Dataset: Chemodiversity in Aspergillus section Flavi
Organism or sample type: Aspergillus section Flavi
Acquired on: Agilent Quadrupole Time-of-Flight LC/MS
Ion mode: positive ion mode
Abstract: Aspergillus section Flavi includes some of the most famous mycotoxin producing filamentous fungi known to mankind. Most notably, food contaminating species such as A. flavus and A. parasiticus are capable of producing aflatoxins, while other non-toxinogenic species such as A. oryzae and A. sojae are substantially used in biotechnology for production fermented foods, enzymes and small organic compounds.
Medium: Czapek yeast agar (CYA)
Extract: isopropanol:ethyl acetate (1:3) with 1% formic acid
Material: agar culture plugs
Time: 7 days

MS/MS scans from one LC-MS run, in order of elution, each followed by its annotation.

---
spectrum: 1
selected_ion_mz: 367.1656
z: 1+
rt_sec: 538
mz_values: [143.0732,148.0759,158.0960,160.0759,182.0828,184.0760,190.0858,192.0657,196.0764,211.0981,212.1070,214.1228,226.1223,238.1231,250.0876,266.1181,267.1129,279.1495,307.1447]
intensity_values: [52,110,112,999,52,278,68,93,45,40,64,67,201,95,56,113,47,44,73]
ion: [null,"C9H10NO+","C11H12N+","C10H10NO+",null,"C12H10NO+","C11H12NO2+","C10H10NO3+","C13H10NO+",null,"C14H14NO+","C14H16NO+","C15H16NO+","C16H16NO+",null,"C17H16NO2+","C16H15N2O2+","C18H19N2O+ (C3H4O3 lost)","C19H19N2O2+ (C2H4O2 lost)"]
Result: Likely formula C21H22N2O4 ([M+H]+, ion C21H23N2O4+). (p = 0.94).
Structure candidates for C21H22N2O4 [M+H]+, most likely first: Speradine a, CC(=O)C1=C(O)C2C3C4C(=O)N(C)c5cccc(c54)CC3C(C)(C)N2C1=O: 42%; other: 58%

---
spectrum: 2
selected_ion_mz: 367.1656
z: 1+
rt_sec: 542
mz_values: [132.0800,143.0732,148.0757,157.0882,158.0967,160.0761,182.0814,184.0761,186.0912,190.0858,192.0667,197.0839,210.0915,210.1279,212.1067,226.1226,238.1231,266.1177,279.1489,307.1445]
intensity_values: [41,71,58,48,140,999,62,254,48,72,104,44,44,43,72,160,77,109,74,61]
ion: ["C9H10N+",null,"C9H10NO+",null,"C11H12N+","C10H10NO+","C9H12NO3+","C12H10NO+","C12H12NO+","C11H12NO2+",null,null,"C14H12NO+","C15H16N+","C14H14NO+","C15H16NO+","C16H16NO+","C17H16NO2+","C18H19N2O+ (C3H4O3 lost)","C19H19N2O2+ (C2H4O2 lost)"]
Result: Likely formula C21H22N2O4 ([M+H]+, ion C21H23N2O4+). (p = 0.95).
Structure candidates for C21H22N2O4 [M+H]+, most likely first: Speradine a, CC(=O)C1=C(O)C2C3C4C(=O)N(C)c5cccc(c54)CC3C(C)(C)N2C1=O: 42%; other: 58%

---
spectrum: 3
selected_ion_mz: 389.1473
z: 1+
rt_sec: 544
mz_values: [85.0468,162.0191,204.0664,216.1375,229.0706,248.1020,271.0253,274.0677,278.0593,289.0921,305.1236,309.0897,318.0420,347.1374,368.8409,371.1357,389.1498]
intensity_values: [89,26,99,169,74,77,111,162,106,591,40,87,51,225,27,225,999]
ion: [null,null,null,null,null,"C12H14N3O3+",null,"C10H8N7O3+",null,"C11H11N7O3+•",null,"C15H10FN6O+ (CH8N2O2 lost)",null,"C14H16FN8O2+ (C2H2O lost)",null,"C16H16FN8O2+ (H2O lost)","C16H18FN8O3+ precursor"]
Result: Ion C16H18FN8O3+; neutral C16H17FN8O3, RDBE 12; structure open.
